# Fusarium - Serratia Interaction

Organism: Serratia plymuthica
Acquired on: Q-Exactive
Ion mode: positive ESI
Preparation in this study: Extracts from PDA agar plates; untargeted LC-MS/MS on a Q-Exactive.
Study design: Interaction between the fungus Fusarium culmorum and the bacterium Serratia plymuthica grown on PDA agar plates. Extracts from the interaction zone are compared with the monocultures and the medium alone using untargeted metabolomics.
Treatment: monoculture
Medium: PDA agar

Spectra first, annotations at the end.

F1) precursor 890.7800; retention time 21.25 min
79.0544; 16 = C6H7+
81.0701; 90 = C6H9+
83.0857; 41 = C6H11+
85.1014; 20 = C6H13+
93.0700; 24 = C7H9+
95.0855; 100 = C7H11+
97.1013; 43 = C7H13+
107.0857; 18 = C8H11+
109.1012; 55 = C8H13+
111.1170; 16 = C8H15+
121.1011; 32 = C9H13+
123.1168; 24 = C9H15+
135.1170; 23 = C10H15+
183.1377; 27 = C11H19O2+
313.2717; 15
575.5036; 45 = C37H67O4+
577.5207; 88 = C37H69O4+
589.4830; 25 = C37H65O5+
591.4977; 64 = C37H67O5+
593.5142; 25 = C37H69O5+
603.5353; 41 = C39H71O4+
617.5134; 95 = C39H69O5+
F2) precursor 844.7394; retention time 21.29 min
79.0543; 9 = C6H7+
81.0701; 46 = C6H9+
83.0857; 11 = C6H11+
85.1013; 8 = C6H13+
91.0544; 5 = C7H7+
93.0700; 12 = C7H9+
95.0856; 51 = C7H11+
97.1013; 9 = C7H13+
107.0856; 8 = C8H11+
109.1012; 27 = C8H13+
121.1013; 10 = C9H13+
123.1168; 14 = C9H15+
133.1009; 8 = C10H13+
135.1167; 7 = C10H15+
137.1326; 5 = C10H17+
147.1167; 6 = C11H15+
263.2375; 9 = C18H31O+
547.4722; 100 = C35H63O4+
549.4890; 6 = C35H65O4+
571.4744; 11 = C37H63O4+
575.5013; 7 = C37H67O4+
599.5035; 53 = C39H67O4+
F3) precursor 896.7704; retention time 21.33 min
79.0545; 17 = C6H7+
81.0701; 64 = C6H9+
83.0857; 12 = C6H11+
91.0543; 11 = C7H7+
93.0700; 23 = C7H9+
95.0856; 60 = C7H11+
97.1012; 8 = C7H13+
105.0700; 8 = C8H9+
107.0856; 15 = C8H11+
109.1012; 27 = C8H13+
119.0856; 9 = C9H11+
121.1012; 17 = C9H13+
123.1168; 15 = C9H15+
133.1012; 12 = C10H13+
135.1168; 10 = C10H15+
147.1169; 8 = C11H15+
149.1325; 9 = C11H17+
161.1326; 8 = C12H17+
175.1482; 7 = C13H19+
263.2370; 12 = C18H31O+
337.2734; 6 = C21H37O3+
599.5035; 100 = C39H67O4+
F4) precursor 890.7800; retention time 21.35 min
79.0545; 19 = C6H7+
81.0700; 65 = C6H9+
83.0857; 30 = C6H11+
85.1013; 8 = C6H13+
93.0700; 17 = C7H9+
95.0855; 91 = C7H11+
97.1014; 32 = C7H13+
107.0853; 15 = C8H11+
109.1011; 40 = C8H13+
121.1010; 29 = C9H13+
123.1167; 19 = C9H15+
135.1167; 30 = C10H15+
149.1324; 13 = C11H17+
183.1379; 27 = C11H19O2+
279.2309; 19 = C18H31O2+
575.5045; 45 = C37H67O4+
577.5181; 69 = C37H69O4+
589.4849; 25 = C37H65O5+
591.4978; 77 = C37H67O5+
593.5147; 26 = C37H69O5+
603.5344; 22 = C39H71O4+
617.5137; 100 = C39H69O5+
F5) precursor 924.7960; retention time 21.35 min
78.0790; 15
81.0700; 67 = C6H9+
86.0858; 17
95.0657; 15
95.0856; 22 = C7H11+
123.0442; 34 = C7H7O2+
123.1176; 16 = C9H15+
150.9599; 17
197.0808; 100 = C10H13O4+
260.0651; 16
313.3700; 19
514.9421; 19
F6) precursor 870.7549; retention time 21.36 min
79.0545; 14 = C6H7+
81.0701; 51 = C6H9+
83.0857; 14 = C6H11+
91.0542; 8 = C7H7+
93.0700; 18 = C7H9+
95.0856; 52 = C7H11+
97.1011; 11 = C7H13+
107.0856; 14 = C8H11+
109.1012; 24 = C8H13+
119.0855; 7 = C9H11+
121.1012; 22 = C9H13+
123.1170; 15 = C9H15+
133.1012; 11 = C10H13+
135.1169; 17 = C10H15+
147.1169; 7 = C11H15+
149.1326; 10 = C11H17+
263.2370; 11 = C18H31O+
571.4715; 9 = C37H63O4+
573.4880; 100 = C37H65O4+
575.5040; 13 = C37H67O4+
597.4869; 11 = C39H65O4+
599.5035; 45 = C39H67O4+
F7) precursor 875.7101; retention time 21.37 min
81.0701; 18 = C6H9+
93.0709; 4 = C7H9+
95.0856; 15 = C7H11+
109.1014; 5 = C8H13+
121.1014; 4 = C9H13+
248.9872; 4
281.9792; 5
427.9717; 4
595.4725; 6
621.4800; 5
875.7093; 100 = precursor
F8) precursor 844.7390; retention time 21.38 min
79.0545; 10 = C6H7+
81.0701; 53 = C6H9+
83.0857; 16 = C6H11+
85.1013; 7 = C6H13+
91.0543; 6 = C7H7+
93.0700; 17 = C7H9+
95.0856; 60 = C7H11+
97.1012; 6 = C7H13+
107.0855; 11 = C8H11+
109.1012; 29 = C8H13+
121.1011; 13 = C9H13+
123.1167; 13 = C9H15+
133.1009; 8 = C10H13+
135.1167; 12 = C10H15+
147.1168; 7 = C11H15+
245.2268; 6 = C18H29+
263.2369; 10 = C18H31O+
547.4720; 100 = C35H63O4+
549.4863; 10 = C35H65O4+
571.4719; 17 = C37H63O4+
575.5026; 14 = C37H67O4+
599.5035; 45 = C39H67O4+
F9) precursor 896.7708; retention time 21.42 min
79.0544; 15 = C6H7+
81.0701; 61 = C6H9+
83.0857; 11 = C6H11+
91.0543; 10 = C7H7+
93.0700; 23 = C7H9+
95.0856; 54 = C7H11+
97.1012; 7 = C7H13+
105.0700; 9 = C8H9+
107.0856; 15 = C8H11+
109.1013; 25 = C8H13+
119.0856; 10 = C9H11+
121.1012; 16 = C9H13+
123.1168; 13 = C9H15+
133.1012; 11 = C10H13+
135.1168; 11 = C10H15+
137.1325; 6 = C10H17+
147.1169; 8 = C11H15+
149.1326; 7 = C11H17+
161.1326; 8 = C12H17+
163.1482; 6 = C12H19+
263.2369; 11 = C18H31O+
599.5035; 100 = C39H67O4+
F10) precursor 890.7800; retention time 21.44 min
79.0546; 12 = C6H7+
81.0702; 64 = C6H9+
83.0858; 26 = C6H11+
85.1015; 11 = C6H13+
95.0856; 82 = C7H11+
97.1013; 26 = C7H13+
107.0856; 14 = C8H11+
109.1012; 37 = C8H13+
121.1012; 20 = C9H13+
123.1167; 21 = C9H15+
135.1168; 19 = C10H15+
149.1327; 15 = C11H17+
183.1383; 17 = C11H19O2+
279.2320; 14 = C18H31O2+
575.5040; 46 = C37H67O4+
577.5194; 53 = C37H69O4+
589.4832; 19 = C37H65O5+
591.4983; 62 = C37H67O5+
593.5161; 26 = C37H69O5+
603.5378; 14 = C39H71O4+
617.5148; 100 = C39H69O5+
619.5288; 13 = C39H71O5+
F11) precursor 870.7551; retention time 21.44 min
79.0545; 17 = C6H7+
81.0701; 59 = C6H9+
83.0858; 17 = C6H11+
91.0544; 9 = C7H7+
93.0700; 23 = C7H9+
95.0856; 57 = C7H11+
97.1013; 14 = C7H13+
105.0702; 8 = C8H9+
107.0857; 16 = C8H11+
109.1013; 28 = C8H13+
121.1013; 24 = C9H13+
123.1169; 16 = C9H15+
133.1013; 10 = C10H13+
135.1169; 17 = C10H15+
149.1326; 10 = C11H17+
263.2372; 11 = C18H31O+
571.4720; 11 = C37H63O4+
573.4882; 100 = C37H65O4+
575.5038; 16 = C37H67O4+
597.4882; 15 = C39H65O4+
599.5035; 45 = C39H67O4+
601.5182; 10 = C39H69O4+
F12) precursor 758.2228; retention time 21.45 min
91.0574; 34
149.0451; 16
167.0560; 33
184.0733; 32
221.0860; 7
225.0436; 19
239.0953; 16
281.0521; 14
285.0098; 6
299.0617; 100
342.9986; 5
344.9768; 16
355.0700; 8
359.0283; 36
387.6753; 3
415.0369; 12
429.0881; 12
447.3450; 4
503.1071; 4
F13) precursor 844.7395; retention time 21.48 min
79.0544; 10 = C6H7+
81.0701; 54 = C6H9+
83.0857; 15 = C6H11+
85.1012; 9 = C6H13+
93.0700; 18 = C7H9+
95.0856; 58 = C7H11+
97.1013; 11 = C7H13+
107.0857; 12 = C8H11+
109.1013; 27 = C8H13+
119.0856; 8 = C9H11+
121.1015; 17 = C9H13+
123.1168; 21 = C9H15+
133.1014; 9 = C10H13+
135.1168; 10 = C10H15+
137.1325; 9 = C10H17+
163.1483; 6 = C12H19+
263.2373; 13 = C18H31O+
547.4721; 100 = C35H63O4+
549.4875; 8 = C35H65O4+
571.4719; 30 = C37H63O4+
575.5048; 25 = C37H67O4+
599.5040; 48 = C39H67O4+
F14) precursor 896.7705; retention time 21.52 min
79.0545; 10 = C6H7+
81.0701; 38 = C6H9+
83.0857; 7 = C6H11+
91.0543; 6 = C7H7+
93.0700; 14 = C7H9+
95.0856; 33 = C7H11+
97.1012; 5 = C7H13+
105.0699; 5 = C8H9+
107.0856; 9 = C8H11+
109.1013; 17 = C8H13+
119.0856; 6 = C9H11+
121.1012; 10 = C9H13+
123.1168; 9 = C9H15+
133.1012; 7 = C10H13+
135.1168; 7 = C10H15+
147.1169; 5 = C11H15+
149.1326; 5 = C11H17+
161.1326; 5 = C12H17+
245.2265; 4 = C18H29+
263.2368; 9 = C18H31O+
337.2735; 5 = C21H37O3+
599.5035; 100 = C39H67O4+
F15) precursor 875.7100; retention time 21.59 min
81.0702; 19 = C6H9+
83.0855; 4 = C6H11+
93.0699; 6 = C7H9+
95.0856; 19 = C7H11+
109.1011; 8 = C8H13+
121.1010; 4 = C9H13+
366.4472; 5
575.5004; 5 = C35H68NaO4+
595.4631; 6
601.5181; 5
747.0078; 4
818.7246; 6
822.4838; 5
875.7111; 100 = precursor
F16) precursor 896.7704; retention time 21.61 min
79.0544; 12 = C6H7+
81.0701; 50 = C6H9+
83.0857; 9 = C6H11+
91.0543; 9 = C7H7+
93.0699; 17 = C7H9+
95.0855; 45 = C7H11+
97.1012; 6 = C7H13+
105.0700; 7 = C8H9+
107.0855; 11 = C8H11+
109.1012; 22 = C8H13+
119.0855; 7 = C9H11+
121.1012; 13 = C9H13+
123.1168; 12 = C9H15+
133.1012; 9 = C10H13+
135.1168; 8 = C10H15+
147.1169; 7 = C11H15+
149.1326; 6 = C11H17+
161.1325; 7 = C12H17+
163.1482; 5 = C12H19+
263.2368; 10 = C18H31O+
337.2736; 6 = C21H37O3+
599.5036; 100 = C39H67O4+
F17) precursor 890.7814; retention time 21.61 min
81.0701; 52 = C6H9+
83.0857; 23 = C6H11+
85.1012; 12 = C6H13+
93.0699; 12 = C7H9+
95.0856; 62 = C7H11+
97.1012; 24 = C7H13+
107.0856; 14 = C8H11+
109.1013; 38 = C8H13+
121.1011; 19 = C9H13+
123.1169; 15 = C9H15+
135.1167; 13 = C10H15+
137.1326; 10 = C10H17+
149.1325; 10 = C11H17+
183.1380; 16 = C11H19O2+
279.2313; 14 = C18H31O2+
575.5041; 58 = C37H67O4+
577.5192; 43 = C37H69O4+
591.4995; 67 = C37H67O5+
593.5107; 23
603.5336; 17 = C39H71O4+
617.5145; 100 = C39H69O5+
619.5308; 22 = C39H71O5+
F18) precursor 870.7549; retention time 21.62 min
79.0545; 21 = C6H7+
81.0701; 62 = C6H9+
83.0857; 22 = C6H11+
91.0543; 10 = C7H7+
93.0700; 29 = C7H9+
95.0856; 69 = C7H11+
97.1012; 14 = C7H13+
105.0699; 10 = C8H9+
107.0856; 22 = C8H11+
109.1012; 34 = C8H13+
121.1012; 28 = C9H13+
123.1169; 21 = C9H15+
133.1010; 12 = C10H13+
135.1169; 20 = C10H15+
149.1326; 12 = C11H17+
261.2207; 10 = C18H29O+
571.4717; 20 = C37H63O4+
573.4877; 100 = C37H65O4+
575.5032; 28 = C37H67O4+
597.4882; 28 = C39H65O4+
599.5032; 34 = C39H67O4+
601.5183; 15 = C39H69O4+
F19) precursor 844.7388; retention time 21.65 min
79.0543; 21 = C6H7+
81.0701; 54 = C6H9+
83.0857; 18 = C6H11+
85.1013; 11 = C6H13+
91.0543; 11 = C7H7+
93.0699; 22 = C7H9+
95.0855; 72 = C7H11+
97.1012; 15 = C7H13+
107.0855; 15 = C8H11+
109.1013; 38 = C8H13+
121.1014; 25 = C9H13+
123.1170; 25 = C9H15+
133.1012; 13 = C10H13+
135.1167; 19 = C10H15+
149.1327; 11 = C11H17+
163.1486; 11 = C12H19+
547.4721; 100 = C35H63O4+
549.4902; 28 = C35H65O4+
571.4720; 60 = C37H63O4+
573.4879; 15 = C37H65O4+
575.5038; 40 = C37H67O4+
599.5037; 46 = C39H67O4+
F20) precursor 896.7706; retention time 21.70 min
79.0545; 15 = C6H7+
81.0701; 60 = C6H9+
83.0857; 11 = C6H11+
91.0543; 10 = C7H7+
93.0700; 20 = C7H9+
95.0856; 55 = C7H11+
97.1012; 7 = C7H13+
105.0699; 8 = C8H9+
107.0856; 14 = C8H11+
109.1012; 25 = C8H13+
119.0856; 9 = C9H11+
121.1012; 16 = C9H13+
123.1168; 14 = C9H15+
133.1012; 11 = C10H13+
135.1168; 10 = C10H15+
137.1325; 6 = C10H17+
147.1168; 7 = C11H15+
149.1325; 7 = C11H17+
161.1326; 8 = C12H17+
163.1482; 6 = C12H19+
263.2368; 10 = C18H31O+
599.5035; 100 = C39H67O4+
F21) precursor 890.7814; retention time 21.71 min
79.0545; 10 = C6H7+
81.0701; 52 = C6H9+
83.0857; 24 = C6H11+
85.1013; 11 = C6H13+
93.0700; 14 = C7H9+
95.0856; 54 = C7H11+
97.1013; 22 = C7H13+
107.0856; 13 = C8H11+
109.1013; 28 = C8H13+
111.1167; 9 = C8H15+
121.1014; 18 = C9H13+
123.1167; 13 = C9H15+
135.1172; 15 = C10H15+
183.1383; 8 = C11H19O2+
279.2312; 14 = C18H31O2+
575.5034; 52 = C37H67O4+
577.5202; 42 = C37H69O4+
591.4987; 61 = C37H67O5+
593.5118; 29 = C37H69O5+
603.5361; 20 = C39H71O4+
617.5142; 100 = C39H69O5+
619.5308; 13 = C39H71O5+
F22) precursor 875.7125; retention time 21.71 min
79.9653; 3
81.0700; 14 = C6H9+
83.0857; 4 = C6H11+
95.0856; 18 = C7H11+
109.1014; 4 = C8H13+
127.1423; 4
310.6807; 4
575.5004; 13 = C35H68NaO4+
577.5193; 4
595.4700; 8
875.7130; 100 = precursor
F23) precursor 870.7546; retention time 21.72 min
79.0545; 18 = C6H7+
81.0701; 71 = C6H9+
83.0858; 21 = C6H11+
93.0700; 32 = C7H9+
95.0856; 73 = C7H11+
97.1014; 12 = C7H13+
107.0856; 21 = C8H11+
109.1013; 36 = C8H13+
119.0856; 12 = C9H11+
121.1013; 25 = C9H13+
123.1168; 17 = C9H15+
133.1013; 10 = C10H13+
135.1169; 23 = C10H15+
149.1324; 11 = C11H17+
261.2210; 15 = C18H29O+
263.2367; 12 = C18H31O+
571.4727; 27 = C37H63O4+
573.4881; 100 = C37H65O4+
575.5041; 45 = C37H67O4+
597.4879; 42 = C39H65O4+
599.5044; 31 = C39H67O4+
601.5192; 20 = C39H69O4+
F24) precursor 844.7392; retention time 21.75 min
79.0545; 18 = C6H7+
81.0701; 89 = C6H9+
83.0857; 36 = C6H11+
85.1012; 14 = C6H13+
91.0544; 12 = C7H7+
93.0701; 36 = C7H9+
95.0857; 100 = C7H11+
97.1013; 21 = C7H13+
107.0856; 22 = C8H11+
109.1014; 56 = C8H13+
121.1016; 33 = C9H13+
123.1171; 22 = C9H15+
133.1015; 17 = C10H13+
135.1169; 19 = C10H15+
161.1325; 13 = C12H17+
545.4541; 22 = C35H61O4+
547.4726; 86 = C35H63O4+
549.4885; 36 = C35H65O4+
571.4728; 88 = C37H63O4+
573.4861; 18 = C37H65O4+
575.5041; 61 = C37H67O4+
599.5005; 34 = C39H67O4+
F25) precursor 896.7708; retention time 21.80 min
79.0545; 9 = C6H7+
81.0701; 37 = C6H9+
83.0857; 7 = C6H11+
91.0543; 5 = C7H7+
93.0699; 14 = C7H9+
95.0856; 34 = C7H11+
97.1013; 5 = C7H13+
105.0699; 5 = C8H9+
107.0856; 10 = C8H11+
109.1013; 17 = C8H13+
119.0856; 5 = C9H11+
121.1012; 11 = C9H13+
123.1168; 9 = C9H15+
133.1012; 7 = C10H13+
135.1168; 7 = C10H15+
147.1168; 5 = C11H15+
149.1326; 5 = C11H17+
161.1326; 5 = C12H17+
245.2264; 4 = C18H29+
263.2369; 9 = C18H31O+
337.2739; 5 = C21H37O3+
599.5037; 100 = C39H67O4+

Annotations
F1 (890.7800): Ion formula probably C55H104NO7+.
F2 (844.7394): triacylglycerol; TG 50:4; C53H94O6; [M+NH4]+. Only the total of carbons and double bonds is known.
F3 (896.7704): Lipid: TG 54:6 (C57H98O6, [M+NH4]+).
F4 (890.7800): Ion formula probably C55H104NO7+.
F5 (924.7960): Ion formula C57H107NNaO6+; adduct and structure open. Another ion of the same compound would help confirm this.
F6 (870.7549): triacylglycerol; TG 52:5; C55H96O6; [M+NH4]+.
F7 (875.7101): Ion formula probably C55H96NaO6+.
F8 (844.7390): [M+NH4]+ of TG 50:4, C53H94O6 (rule-based lipid annotation). Sum composition; the individual chains are not resolved.
F9 (896.7708): triacylglycerol; TG 54:6; C57H98O6; [M+NH4]+.
F10 (890.7800): Ion formula probably C55H104NO7+.
F11 (870.7551): Level 3: TG 52:5 | C55H96O6 | [M+NH4]+.
F12 (758.2228): Not annotated.
F13 (844.7395): [M+NH4]+ of TG 50:4, C53H94O6 (rule-based lipid annotation).
F14 (896.7705): Level 3: TG 54:6 | C57H98O6 | [M+NH4]+.
F15 (875.7100): Likely formula C55H96O6 ([M+Na]+, ion C55H96NaO6+).
F16 (896.7704): Level 3: TG 54:6 | C57H98O6 | [M+NH4]+.
F17 (890.7814): Ion formula probably C55H104NO7+.
F18 (870.7549): triacylglycerol; TG 52:5; C55H96O6; [M+NH4]+.
F19 (844.7388): Lipid: TG 50:4 (C53H94O6, [M+NH4]+). Only the total of carbons and double bonds is known.
F20 (896.7706): triacylglycerol; TG 54:6; C57H98O6; [M+NH4]+.
F21 (890.7814): Ion formula probably C55H104NO7+.
F22 (875.7125): Likely formula C55H96O6 ([M+Na]+, ion C55H96NaO6+).
F23 (870.7546): Lipid: TG 52:5 (C55H96O6, [M+NH4]+). Sum composition; the individual chains are not resolved.
F24 (844.7392): [M+NH4]+ of TG 50:4, C53H94O6 (rule-based lipid annotation).
F25 (896.7708): Lipid: TG 54:6 (C57H98O6, [M+NH4]+).
